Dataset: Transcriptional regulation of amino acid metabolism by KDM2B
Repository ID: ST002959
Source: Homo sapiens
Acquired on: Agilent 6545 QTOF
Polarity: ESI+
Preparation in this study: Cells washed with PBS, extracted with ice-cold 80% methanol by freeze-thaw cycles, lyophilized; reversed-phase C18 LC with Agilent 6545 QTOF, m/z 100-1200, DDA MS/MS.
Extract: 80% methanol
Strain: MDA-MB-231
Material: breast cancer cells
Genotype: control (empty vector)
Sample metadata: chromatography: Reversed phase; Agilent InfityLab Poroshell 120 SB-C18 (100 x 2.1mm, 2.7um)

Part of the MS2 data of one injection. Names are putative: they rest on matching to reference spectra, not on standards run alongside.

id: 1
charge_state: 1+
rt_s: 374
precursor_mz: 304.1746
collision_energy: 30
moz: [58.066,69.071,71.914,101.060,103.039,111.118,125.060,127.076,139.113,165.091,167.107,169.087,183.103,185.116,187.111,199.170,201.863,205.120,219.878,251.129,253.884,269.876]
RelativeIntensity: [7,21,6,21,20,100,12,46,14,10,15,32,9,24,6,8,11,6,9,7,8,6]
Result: Ion C14H26NO6+, likely [M+NH4]+ of C14H22O6; structure open. Confidence 0.93.
Assigned peaks: 251.129 = C14H19O4+ (loss of 2 H2O + NH3); 199.170 = C12H23O2+ (loss of C2H3NO4); 183.103 = C10H15O3+ (loss of C4H11NO3); 169.087 = C9H13O3+ (loss of C5H13NO3); 167.107 = C10H15O2+ (loss of C4H11NO4); 165.091 = C10H13O2+ (loss of C4H13NO4); 139.113 = C9H15O+ (loss of C5H11NO5); 127.076 = C7H11O2+ (loss of C7H15NO4); 125.060 = C7H9O2+ (loss of C7H17NO4); 111.118 = C8H15+ (loss of C6H11NO6); 103.039 = C4H7O3+; 101.060 = C5H9O2+; 69.071 = C5H9+

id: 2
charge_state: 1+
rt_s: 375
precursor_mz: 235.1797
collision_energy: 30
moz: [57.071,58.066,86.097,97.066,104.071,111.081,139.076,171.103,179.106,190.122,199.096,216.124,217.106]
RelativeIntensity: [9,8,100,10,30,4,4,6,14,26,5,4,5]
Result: Ion C14H23N2O+, likely [M+H]+ of C14H22N2O; structure open. Confidence 0.97.
Assigned peaks: 111.081 = C7H11O+ (loss of C7H12N2); 97.066 = C6H9O+ (loss of C8H14N2); 86.097 = C5H12N+ (loss of C9H11NO); 58.066 = C3H8N+ (loss of C11H15NO); 57.071 = C4H9+ (loss of C10H14N2O)

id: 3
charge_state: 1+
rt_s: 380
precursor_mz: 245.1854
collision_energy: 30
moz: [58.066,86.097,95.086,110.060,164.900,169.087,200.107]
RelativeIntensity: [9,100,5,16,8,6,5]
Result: Ion C12H25N2O3+, likely [M+H]+ of C12H24N2O3; structure open. Confidence 0.93.
Chance of each structure for C12H24N2O3 [M+H]+: Isoleucylisoleucine, CCC(C)C(N)C(=O)NC(C(=O)O)C(C)CC (0.06); Leucylleucine, CC(C)CC(N)C(=O)NC(CC(C)C)C(=O)O (0.05); H-Leu-Ile-OH, CCC(C)C(NC(=O)C(N)CC(C)C)C(=O)O (0.05); H-Ile-Leu-OH, CCC(C)C(N)C(=O)NC(CC(C)C)C(=O)O (0.04); something else (0.80)
Assigned peaks: 110.060 = C6H8NO+ (loss of C6H17NO2); 95.086 = C7H11+ (loss of C5H14N2O3); 86.097 = C5H12N+ (loss of C7H13NO3); 58.066 = C3H8N+ (loss of C9H17NO3)

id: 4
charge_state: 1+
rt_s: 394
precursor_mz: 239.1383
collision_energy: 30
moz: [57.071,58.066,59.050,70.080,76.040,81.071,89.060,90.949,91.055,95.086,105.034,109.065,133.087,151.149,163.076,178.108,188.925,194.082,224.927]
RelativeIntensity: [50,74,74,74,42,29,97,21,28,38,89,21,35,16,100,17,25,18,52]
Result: Ion C12H19N2O3+, likely [M+NH4]+ of C12H15NO3; structure open. Confidence 0.94.
Chance of each structure for C12H15NO3 [M+NH4]+: Carbofuran, CNC(=O)Oc1cccc2c1OC(C)(C)C2 (0.34); something else (0.66)
Assigned peaks: 194.082 = C10H12NO3+ (loss of C2H7N); 163.076 = C10H11O2+ (loss of C2H8N2O); 151.149 = C11H19+ (loss of CN2O3); 109.065 = C7H9O+ (loss of C5H10N2O2); 105.034 = C7H5O+ (loss of C5H14N2O2); 95.086 = C7H11+ (loss of C5H8N2O3); 91.055 = C7H7+ (loss of C5H12N2O3); 81.071 = C6H9+ (loss of C6H10N2O3); 76.040 = C2H6NO2+ (loss of C10H13NO); 59.050 = C3H7O+ (loss of C9H12N2O2); 58.066 = C3H8N+ (loss of C9H11NO3); 57.071 = C4H9+ (loss of C8H10N2O3)

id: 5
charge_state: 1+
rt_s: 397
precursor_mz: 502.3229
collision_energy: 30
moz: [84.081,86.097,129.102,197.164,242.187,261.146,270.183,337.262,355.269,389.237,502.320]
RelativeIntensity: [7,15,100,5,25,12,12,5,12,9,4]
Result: Ion C23H44N5O7+, likely [M+H]+ of C23H43N5O7; structure open. Confidence 0.99.
Assigned peaks: 502.320 = precursor; 270.183 = C13H24N3O3+; 261.146 = C11H21N2O5+; 242.187 = C12H24N3O2+; 129.102 = C6H13N2O+; 86.097 = C5H12N+; 84.081 = C5H10N+

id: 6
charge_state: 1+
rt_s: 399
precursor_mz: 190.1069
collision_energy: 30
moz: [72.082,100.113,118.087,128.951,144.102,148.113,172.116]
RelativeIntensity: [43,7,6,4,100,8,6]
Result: Ion formula C8H16NO4+; adduct and structure open. Confidence 1.00.
Assigned peaks: 144.102 = C7H14NO2+ (loss of CH2O2); 118.087 = C5H12NO2+ (loss of C3H4O2); 100.113 = C6H14N+ (loss of C2H2O4); 72.082 = C4H10N+ (loss of C4H6O4)

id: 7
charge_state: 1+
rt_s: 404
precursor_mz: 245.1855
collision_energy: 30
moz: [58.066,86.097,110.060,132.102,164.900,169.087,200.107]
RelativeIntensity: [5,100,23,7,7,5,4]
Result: Ion C12H25N2O3+, likely [M+H]+ of C12H24N2O3; structure open. Likely class: Carboxylic acids and derivatives. Confidence 0.94.
Chance of each structure for C12H24N2O3 [M+H]+: Isoleucylisoleucine, CCC(C)C(N)C(=O)NC(C(=O)O)C(C)CC (0.06); Leucylleucine, CC(C)CC(N)C(=O)NC(CC(C)C)C(=O)O (0.05); H-Leu-Ile-OH, CCC(C)C(NC(=O)C(N)CC(C)C)C(=O)O (0.05); H-Ile-Leu-OH, CCC(C)C(N)C(=O)NC(CC(C)C)C(=O)O (0.04); something else (0.80)
Assigned peaks: 132.102 = C6H14NO2+ (loss of C6H11NO); 110.060 = C6H8NO+ (loss of C6H17NO2); 86.097 = C5H12N+ (loss of C7H13NO3); 58.066 = C3H8N+ (loss of C9H17NO3)

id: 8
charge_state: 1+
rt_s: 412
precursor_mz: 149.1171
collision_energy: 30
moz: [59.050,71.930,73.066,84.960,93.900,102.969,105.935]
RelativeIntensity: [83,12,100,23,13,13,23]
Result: Ion C7H17O3+, likely [M+H]+ of C7H16O3; structure open. Likely class: Organooxygen compounds. Confidence 0.90.
Assigned peaks: 73.066 = C4H9O+ (loss of C3H8O2); 59.050 = C3H7O+ (loss of C4H10O2)

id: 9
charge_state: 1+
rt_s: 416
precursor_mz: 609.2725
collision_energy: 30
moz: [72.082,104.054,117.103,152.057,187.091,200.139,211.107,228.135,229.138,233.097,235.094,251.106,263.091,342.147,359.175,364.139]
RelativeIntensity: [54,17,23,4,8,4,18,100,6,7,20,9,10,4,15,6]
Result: No annotation.

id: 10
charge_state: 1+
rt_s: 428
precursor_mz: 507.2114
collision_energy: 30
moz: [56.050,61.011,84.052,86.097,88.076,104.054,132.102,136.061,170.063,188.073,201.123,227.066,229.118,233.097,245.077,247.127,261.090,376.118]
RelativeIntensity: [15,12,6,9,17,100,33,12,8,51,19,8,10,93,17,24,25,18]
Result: Ion C20H35N4O9S+, likely [M+H]+ of C20H34N4O9S; structure open. Confidence 0.95.
Chance of each structure for C20H34N4O9S [M+H]+: CSCCC(N)C(=O)NC(CCC(=O)O)C(=O)NC(CC(=O)O)C(=O)NC(CC(C)C)C(=O)O (in silico) (0.07); CCC(C)C(NC(=O)C(CC(=O)O)NC(=O)C(CCC(=O)O)NC(=O)C(N)CCSC)C(=O)O (in silico) (0.05); something else (0.88)
Assigned peaks: 376.118 = C14H22N3O7S+ (loss of C6H13NO2); 247.127 = C14H19N2S+; 229.118 = C10H17N2O4+; 227.066 = C9H11N2O5+; 136.061 = C4H10NO4+; 132.102 = C6H14NO2+; 104.054 = C4H10NS+; 88.076 = C4H10NO+; 86.097 = C5H12N+; 61.011 = C2H5S+; 56.050 = C3H6N+

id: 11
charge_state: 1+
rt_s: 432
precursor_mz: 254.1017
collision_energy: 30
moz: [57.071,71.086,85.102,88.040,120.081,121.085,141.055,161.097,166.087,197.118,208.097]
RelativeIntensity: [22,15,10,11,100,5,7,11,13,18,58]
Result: Ion C12H16NO5+, likely [M+H]+ of C12H15NO5; structure open. Confidence 0.97.
Chance of each structure for C12H15NO5 [M+H]+: O=C(NC(Cc1ccccc1)C(=O)O)C(O)CO (in silico) (0.14); something else (0.86)
Assigned peaks: 208.097 = C11H14NO3+ (loss of CH2O2); 166.087 = C9H12NO2+ (loss of C3H4O3); 161.097 = C11H13O+ (loss of CH3NO4); 141.055 = C7H9O3+ (loss of C5H7NO2); 120.081 = C8H10N+ (loss of C4H6O5); 88.040 = C3H6NO2+ (loss of C9H10O3); 85.102 = C6H13+ (loss of C6H3NO5); 71.086 = C5H11+ (loss of C7H5NO5); 57.071 = C4H9+ (loss of C8H7NO5)

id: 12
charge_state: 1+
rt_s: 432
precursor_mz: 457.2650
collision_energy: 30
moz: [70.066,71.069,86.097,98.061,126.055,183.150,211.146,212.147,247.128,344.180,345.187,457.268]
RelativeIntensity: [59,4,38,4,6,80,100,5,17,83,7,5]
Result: Ion C21H37N4O7+, likely [M+H]+ of C21H36N4O7; structure open. Confidence 1.00.
Assigned peaks: 457.268 = precursor; 211.146 = C11H19N2O2+; 183.150 = C10H19N2O+; 126.055 = C6H8NO2+; 98.061 = C5H8NO+; 86.097 = C5H12N+; 70.066 = C4H8N+

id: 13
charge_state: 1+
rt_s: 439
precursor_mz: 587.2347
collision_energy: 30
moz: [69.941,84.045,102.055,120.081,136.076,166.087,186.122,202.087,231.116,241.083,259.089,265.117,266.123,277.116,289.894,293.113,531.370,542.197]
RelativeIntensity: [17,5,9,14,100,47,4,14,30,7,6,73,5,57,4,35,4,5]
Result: Ion C28H35N4O10+, likely [M+H]+ of C28H34N4O10; structure open. Confidence 0.97.
Chance of each structure for C28H34N4O10 [M+H]+: NC(Cc1ccc(O)cc1)C(=O)NC(CCC(=O)O)C(=O)NC(CCC(=O)O)C(=O)NC(Cc1ccccc1)C(=O)O (in silico) (0.16); something else (0.84)
Assigned peaks: 277.116 = C9H17N4O6+; 259.089 = C5H15N4O8+; 241.083 = C10H13N2O5+; 202.087 = C12H12NO2+; 166.087 = C9H12NO2+; 136.076 = C8H10NO+; 120.081 = C8H10N+; 102.055 = C4H8NO2+; 84.045 = C4H6NO+

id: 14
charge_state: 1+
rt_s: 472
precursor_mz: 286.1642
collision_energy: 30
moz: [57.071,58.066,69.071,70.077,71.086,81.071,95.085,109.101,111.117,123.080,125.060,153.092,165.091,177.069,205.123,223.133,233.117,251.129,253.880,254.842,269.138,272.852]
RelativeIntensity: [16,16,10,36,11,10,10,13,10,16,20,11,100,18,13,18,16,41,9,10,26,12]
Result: Ion C14H24NO5+, likely [M+NH4]+ of C14H20O5; structure open. Confidence 0.94.
Assigned peaks: 251.129 = C14H19O4+ (loss of H2O + NH3); 223.133 = C13H19O3+ (loss of CH5NO2); 205.123 = C13H17O2+ (loss of CH7NO3); 165.091 = C10H13O2+ (loss of C4H11NO3); 153.092 = C9H13O2+ (loss of C5H11NO3); 125.060 = C7H9O2+ (loss of C7H15NO3); 123.080 = C8H11O+ (loss of C6H13NO4); 111.117 = C8H15+ (loss of C6H9NO5); 109.101 = C8H13+ (loss of C6H11NO5); 95.085 = C7H11+ (loss of C7H13NO5); 81.071 = C6H9+; 71.086 = C5H11+; 69.071 = C5H9+; 57.071 = C4H9+

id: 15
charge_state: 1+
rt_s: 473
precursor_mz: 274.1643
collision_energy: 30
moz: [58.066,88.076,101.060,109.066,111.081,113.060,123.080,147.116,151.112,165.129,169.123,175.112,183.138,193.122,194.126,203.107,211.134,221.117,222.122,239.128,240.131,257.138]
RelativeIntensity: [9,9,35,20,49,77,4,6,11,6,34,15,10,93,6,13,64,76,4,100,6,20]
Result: Ion C13H24NO5+, likely [M+NH4]+ of C13H20O5; structure open. Confidence 0.97.
Chance of each structure for C13H20O5 [M+NH4]+: CC1CC(C)(C2OC(=O)C(C)C(O)C2C)OC1=O (0.37); CC(=O)C1(C)CC2(O)CC(C)(C(C)=O)OC2(C)O1 (0.08); something else (0.55)
Assigned peaks: 257.138 = C13H21O5+ (loss of NH3); 239.128 = C13H19O4+ (loss of H2O + NH3); 221.117 = C13H17O3+ (loss of 2 H2O + NH3); 211.134 = C12H19O3+ (loss of CH5NO2); 203.107 = C13H15O2+ (loss of H9NO3); 183.138 = C11H19O2+ (loss of C2H5NO3); 175.112 = C12H15O+ (loss of CH9NO4); 169.123 = C10H17O2+ (loss of C3H7NO3); 151.112 = C10H15O+ (loss of C3H9NO4); 123.080 = C8H11O+ (loss of C5H13NO4); 113.060 = C6H9O2+ (loss of C7H15NO3); 111.081 = C7H11O+ (loss of C6H13NO4); 109.066 = C7H9O+ (loss of C6H15NO4); 101.060 = C5H9O2+ (loss of C8H15NO3)

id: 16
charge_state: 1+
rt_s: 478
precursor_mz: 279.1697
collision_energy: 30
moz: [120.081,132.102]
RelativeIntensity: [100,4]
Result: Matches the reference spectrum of H-Phe-Leu-OH. Formula C15H22N2O3, ion [M+H]+, structure CC(C)CC(NC(=O)C(N)Cc1ccccc1)C(=O)O. The spectrum does not separate it from Phenylalanylisoleucine (CCC(C)C(NC(=O)C(N)Cc1ccccc1)C(=O)O).
Assigned peaks: 132.102 = C6H14NO2+ (loss of C9H9NO); 120.081 = C8H10N+ (loss of C7H13NO3)

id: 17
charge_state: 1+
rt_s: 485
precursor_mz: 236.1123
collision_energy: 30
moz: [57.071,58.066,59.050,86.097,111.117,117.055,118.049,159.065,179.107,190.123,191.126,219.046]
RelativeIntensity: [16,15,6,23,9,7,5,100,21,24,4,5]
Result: Ion formula C9H18NO6+; adduct and structure open. Confidence 0.94.
Assigned peaks: 159.065 = C7H11O4+ (loss of C2H7NO2); 117.055 = C5H9O3+ (loss of C4H9NO3); 111.117 = C8H15+ (loss of CH3NO6); 59.050 = C3H7O+ (loss of C6H11NO5); 57.071 = C4H9+ (loss of C5H9NO6)

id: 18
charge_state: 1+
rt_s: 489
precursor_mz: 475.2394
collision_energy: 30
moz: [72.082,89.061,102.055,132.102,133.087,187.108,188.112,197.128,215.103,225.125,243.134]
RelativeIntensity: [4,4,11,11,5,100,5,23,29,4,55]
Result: Ion formula C20H35N4O9+; adduct and structure open. Confidence 0.98.
Assigned peaks: 243.134 = C11H19N2O4+; 215.103 = C9H15N2O4+; 187.108 = C8H15N2O3+; 133.087 = C6H13O3+; 132.102 = C6H14NO2+; 102.055 = C4H8NO2+; 89.061 = C4H9O2+; 72.082 = C4H10N+

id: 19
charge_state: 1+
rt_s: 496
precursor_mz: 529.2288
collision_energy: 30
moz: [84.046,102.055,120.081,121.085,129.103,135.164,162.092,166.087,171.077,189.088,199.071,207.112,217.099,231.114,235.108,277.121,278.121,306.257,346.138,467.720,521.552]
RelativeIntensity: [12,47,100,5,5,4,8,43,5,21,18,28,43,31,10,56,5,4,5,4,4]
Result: Ion C26H33N4O8+, likely [M+H]+ of C26H32N4O8; structure open. Confidence 0.96.
Chance of each structure for C26H32N4O8 [M+H]+: NC(Cc1ccccc1)C(=O)NC(CO)C(=O)NC(CCC(=O)O)C(=O)NC(Cc1ccccc1)C(=O)O (in silico) (0.07); NC(CCC(=O)O)C(=O)NC(Cc1ccccc1)C(=O)NC(CO)C(=O)NC(Cc1ccccc1)C(=O)O (in silico) (0.04); NC(Cc1ccccc1)C(=O)NC(CCC(=O)O)C(=O)NC(CO)C(=O)NC(Cc1ccccc1)C(=O)O (in silico) (0.03); something else (0.86)
Assigned peaks: 235.108 = C12H15N2O3+; 231.114 = C13H15N2O2+; 217.099 = C12H13N2O2+; 189.088 = C7H13N2O4+; 171.077 = C7H11N2O3+; 166.087 = C9H12NO2+; 162.092 = C10H12NO+; 129.103 = C6H13N2O+; 120.081 = C8H10N+; 102.055 = C4H8NO2+; 84.046 = C4H6NO+

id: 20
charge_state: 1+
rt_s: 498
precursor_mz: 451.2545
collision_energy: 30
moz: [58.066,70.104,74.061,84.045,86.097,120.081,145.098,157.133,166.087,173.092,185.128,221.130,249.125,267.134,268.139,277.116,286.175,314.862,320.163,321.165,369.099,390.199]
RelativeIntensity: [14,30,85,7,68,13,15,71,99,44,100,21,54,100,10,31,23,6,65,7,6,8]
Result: Ion C22H35N4O6+, likely [M+H]+ of C22H34N4O6; structure open. Confidence 1.00.
Assigned peaks: 320.163 = C18H24O5+•; 267.134 = C13H19N2O4+ (loss of C9H16N2O2); 249.125 = C13H17N2O3+; 221.130 = C12H17N2O2+; 185.128 = C9H17N2O2+; 173.092 = C7H13N2O3+; 166.087 = C9H12NO2+; 157.133 = C8H17N2O+; 145.098 = C6H13N2O2+; 120.081 = C8H10N+; 86.097 = C5H12N+; 84.045 = C4H6NO+; 74.061 = C3H8NO+; 58.066 = C3H8N+

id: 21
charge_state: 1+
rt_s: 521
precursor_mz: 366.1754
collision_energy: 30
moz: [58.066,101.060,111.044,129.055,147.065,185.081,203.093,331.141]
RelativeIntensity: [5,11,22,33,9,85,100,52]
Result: Ion C15H28NO9+, likely [M+NH4]+ of C15H24O9; structure open. Confidence 0.98.
Chance of each structure for C15H24O9 [M+NH4]+: O=C(O)CCCCC(=O)OCC(CO)OC(=O)CCCCC(=O)O (0.30); O=C(O)CCCCC(=O)OCC(O)COC(=O)CCCCC(=O)O (in silico) (0.10); something else (0.60)
Assigned peaks: 331.141 = C15H23O8+ (loss of H2O + NH3); 203.093 = C9H15O5+ (loss of C6H13NO4); 185.081 = C9H13O4+ (loss of C6H15NO5); 147.065 = C6H11O4+; 129.055 = C6H9O3+; 111.044 = C6H7O2+; 101.060 = C5H9O2+

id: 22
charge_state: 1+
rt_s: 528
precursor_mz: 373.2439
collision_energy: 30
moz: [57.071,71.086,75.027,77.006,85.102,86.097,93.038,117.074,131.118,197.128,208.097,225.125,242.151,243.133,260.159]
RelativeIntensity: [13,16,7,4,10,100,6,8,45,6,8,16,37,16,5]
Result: Ion C17H33N4O5+, likely [M+H]+ of C17H32N4O5; structure open. Confidence 0.99.
Assigned peaks: 242.151 = C11H20N3O3+ (loss of C6H13NO2); 225.125 = C11H17N2O3+ (loss of C6H16N2O2); 131.118 = C6H15N2O+; 86.097 = C5H12N+; 85.102 = C6H13+; 71.086 = C5H11+; 57.071 = C4H9+

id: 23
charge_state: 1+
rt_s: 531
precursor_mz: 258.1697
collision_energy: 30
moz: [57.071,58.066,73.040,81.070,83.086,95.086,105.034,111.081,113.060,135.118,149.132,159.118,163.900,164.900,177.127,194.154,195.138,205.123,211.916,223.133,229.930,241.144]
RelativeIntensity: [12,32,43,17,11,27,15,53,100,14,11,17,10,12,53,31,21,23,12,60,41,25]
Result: Ion formula C13H24NO4+; adduct and structure open. Confidence 0.93.
Assigned peaks: 241.144 = C13H21O4+ (loss of NH3); 223.133 = C13H19O3+ (loss of H2O + NH3); 205.123 = C13H17O2+ (loss of 2 H2O + NH3); 195.138 = C12H19O2+ (loss of CH5NO2); 194.154 = C12H20NO+ (loss of CH2O2 + H2O); 159.118 = C12H15+ (loss of CH9NO4); 149.132 = C11H17+ (loss of C2H7NO4); 135.118 = C10H15+ (loss of C3H9NO4); 113.060 = C6H9O2+ (loss of C7H15NO2); 111.081 = C7H11O+ (loss of C6H13NO3); 105.034 = C7H5O+ (loss of C6H19NO3); 95.086 = C7H11+ (loss of C6H13NO4); 83.086 = C6H11+ (loss of C7H13NO4); 81.070 = C6H9+ (loss of C7H15NO4); 57.071 = C4H9+

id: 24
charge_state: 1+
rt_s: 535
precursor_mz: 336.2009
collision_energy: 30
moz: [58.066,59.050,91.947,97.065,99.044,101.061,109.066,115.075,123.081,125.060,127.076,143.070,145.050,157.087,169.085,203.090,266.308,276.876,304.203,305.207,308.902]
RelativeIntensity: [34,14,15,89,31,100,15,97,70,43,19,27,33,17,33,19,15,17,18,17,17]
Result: Ion formula C15H30NO7+; adduct and structure open. Confidence 0.98.
Assigned peaks: 157.087 = C8H13O3+ (loss of C7H17NO4); 145.050 = C6H9O4+ (loss of C9H21NO3); 143.070 = C7H11O3+ (loss of C8H19NO4); 127.076 = C7H11O2+; 125.060 = C7H9O2+; 123.081 = C8H11O+; 115.075 = C6H11O2+; 109.066 = C7H9O+; 101.061 = C5H9O2+; 99.044 = C5H7O2+; 97.065 = C6H9O+; 59.050 = C3H7O+

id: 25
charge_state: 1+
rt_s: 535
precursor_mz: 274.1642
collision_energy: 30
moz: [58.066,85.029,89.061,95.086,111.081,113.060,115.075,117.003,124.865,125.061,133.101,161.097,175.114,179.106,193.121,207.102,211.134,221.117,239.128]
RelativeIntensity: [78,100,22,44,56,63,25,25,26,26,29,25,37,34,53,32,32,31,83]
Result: Ion formula C13H24NO5+; adduct and structure open. Confidence 0.99.
Assigned peaks: 239.128 = C13H19O4+ (loss of H2O + NH3); 221.117 = C13H17O3+ (loss of 2 H2O + NH3); 211.134 = C12H19O3+ (loss of CH5NO2); 207.102 = C12H15O3+ (loss of CH9NO2); 161.097 = C11H13O+ (loss of C2H11NO4); 133.101 = C10H13+ (loss of C3H11NO5); 125.061 = C7H9O2+ (loss of C6H15NO3); 115.075 = C6H11O2+ (loss of C7H13NO3); 113.060 = C6H9O2+ (loss of C7H15NO3); 111.081 = C7H11O+ (loss of C6H13NO4); 95.086 = C7H11+ (loss of C6H13NO5); 89.061 = C4H9O2+ (loss of C9H15NO3); 85.029 = C4H5O2+ (loss of C9H19NO3)
